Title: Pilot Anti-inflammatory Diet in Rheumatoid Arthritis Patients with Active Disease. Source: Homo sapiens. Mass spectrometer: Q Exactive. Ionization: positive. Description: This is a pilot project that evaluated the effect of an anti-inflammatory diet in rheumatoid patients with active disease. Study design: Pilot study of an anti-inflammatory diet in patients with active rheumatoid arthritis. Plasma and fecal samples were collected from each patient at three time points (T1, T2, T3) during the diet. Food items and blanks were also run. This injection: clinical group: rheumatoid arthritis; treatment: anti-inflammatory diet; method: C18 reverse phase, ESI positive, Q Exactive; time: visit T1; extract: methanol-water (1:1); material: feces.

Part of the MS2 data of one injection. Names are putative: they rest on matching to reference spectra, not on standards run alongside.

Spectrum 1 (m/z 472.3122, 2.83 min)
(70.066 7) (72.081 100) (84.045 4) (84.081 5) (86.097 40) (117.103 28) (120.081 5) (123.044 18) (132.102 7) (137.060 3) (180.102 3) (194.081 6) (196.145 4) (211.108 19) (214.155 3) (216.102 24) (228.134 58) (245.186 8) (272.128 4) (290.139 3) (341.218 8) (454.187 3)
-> Assigned ions: 228.134 C10H18N3O3+, 72.081 C4H10N+. C22H42N5O6+; most likely C22H41N5O6 as [M+H]+. No structure assigned. Confidence 0.99.

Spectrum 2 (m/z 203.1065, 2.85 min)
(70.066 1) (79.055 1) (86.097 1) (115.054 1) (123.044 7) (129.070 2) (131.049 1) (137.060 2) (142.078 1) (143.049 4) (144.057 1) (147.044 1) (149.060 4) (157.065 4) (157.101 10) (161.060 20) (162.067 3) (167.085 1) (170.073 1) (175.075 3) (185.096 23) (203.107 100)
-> Composition C13H15O2+; not identified further. Confidence 0.99.

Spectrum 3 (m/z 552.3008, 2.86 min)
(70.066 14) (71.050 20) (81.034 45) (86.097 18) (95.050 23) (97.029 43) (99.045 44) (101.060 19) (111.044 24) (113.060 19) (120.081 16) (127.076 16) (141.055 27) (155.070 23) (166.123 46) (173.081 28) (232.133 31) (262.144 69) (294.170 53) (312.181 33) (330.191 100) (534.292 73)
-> Main product ions: 534.292 C25H44NO11+, 330.191 C16H28NO6+, 262.144 C15H20NO3+. Tentative composition C25H46NO12+. Confidence 0.80.

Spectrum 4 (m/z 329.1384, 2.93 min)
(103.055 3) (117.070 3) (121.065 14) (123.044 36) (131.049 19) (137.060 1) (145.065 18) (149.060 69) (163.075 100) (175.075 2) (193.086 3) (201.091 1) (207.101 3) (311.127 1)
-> Fragments: 163.075 C10H11O2+, 149.060 C9H9O2+, 123.044 C7H7O2+. Composition C19H21O5+; not identified further. Confidence 1.00.
Candidates, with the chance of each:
1,7-bis(3,4-dihydroxyphenyl)-6-hydroxyheptan-3-one, O=C(CCc1ccc(O)c(O)c1)CCC(O)Cc1ccc(O)c(O)c1 as [M+H-H2O]+: 29%
Hirsutanonol, O=C(CCc1ccc(O)c(O)c1)CC(O)CCc1ccc(O)c(O)c1 as [M+H-H2O]+: 10%
hirsutanone, O=C(C=CCCc1ccc(O)c(O)c1)CCc1ccc(O)c(O)c1 as [M+H]+: 5%
something else: 56%

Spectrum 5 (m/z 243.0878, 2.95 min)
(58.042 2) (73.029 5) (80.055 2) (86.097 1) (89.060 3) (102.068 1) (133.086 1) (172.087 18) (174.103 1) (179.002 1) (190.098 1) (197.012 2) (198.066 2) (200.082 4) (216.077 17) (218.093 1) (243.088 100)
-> Main product ions: 216.077 C11H10N3O2+, 200.082 C11H10N3O+, 198.066 C11H8N3O+, 172.087 C10H10N3+. [M+H]+ of C12H10N4O2. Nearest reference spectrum lumichrome, c12cc(C)c(C)cc1nc1[nH]c(=O)[nH]c(=O)c1n2; the fit is partial, so an isomer is as likely.

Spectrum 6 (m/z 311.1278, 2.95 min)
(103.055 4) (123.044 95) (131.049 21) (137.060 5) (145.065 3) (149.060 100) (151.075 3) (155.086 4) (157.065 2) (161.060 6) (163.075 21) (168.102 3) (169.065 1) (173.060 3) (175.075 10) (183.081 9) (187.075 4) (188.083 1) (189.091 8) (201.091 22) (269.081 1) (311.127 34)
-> Fragments: 201.091 C13H13O2+, 149.060 C9H9O2+, 123.044 C7H7O2+. Composition C19H19O4+; not identified further. Confidence 0.99.

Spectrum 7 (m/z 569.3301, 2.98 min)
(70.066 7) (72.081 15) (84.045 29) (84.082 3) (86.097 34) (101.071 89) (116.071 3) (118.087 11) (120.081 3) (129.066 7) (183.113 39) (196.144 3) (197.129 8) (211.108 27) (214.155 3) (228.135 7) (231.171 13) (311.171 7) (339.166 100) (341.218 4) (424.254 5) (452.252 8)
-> Fragments: 339.166 C15H23N4O5+, 211.108 C10H15N2O3+, 183.113 C9H15N2O2+, 101.071 C4H9N2O+, 86.097 C5H12N+, 84.045 C4H6NO+. C26H45N6O8+; most likely C26H44N6O8 as [M+H]+. No structure assigned. Confidence 0.94.
Candidates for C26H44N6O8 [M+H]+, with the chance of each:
CCC(C)C(NC(=O)C(CCC(N)=O)NC(=O)C(NC(=O)C1CCC(=O)N1)C(C)C)C(=O)NC(C(=O)O)C(C)C (in silico): 6%
CC(C)CC(NC(=O)C(CCC(N)=O)NC(=O)C(NC(=O)C1CCC(=O)N1)C(C)C)C(=O)NC(C(=O)O)C(C)C (in silico): 5%
something else: 89%

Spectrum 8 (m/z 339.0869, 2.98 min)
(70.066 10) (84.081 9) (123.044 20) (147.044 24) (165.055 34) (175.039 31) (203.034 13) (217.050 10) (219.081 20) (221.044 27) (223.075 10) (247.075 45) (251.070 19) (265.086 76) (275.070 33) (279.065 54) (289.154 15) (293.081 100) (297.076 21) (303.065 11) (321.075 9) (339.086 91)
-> Composition C19H15O6+; not identified further. Confidence 0.90.
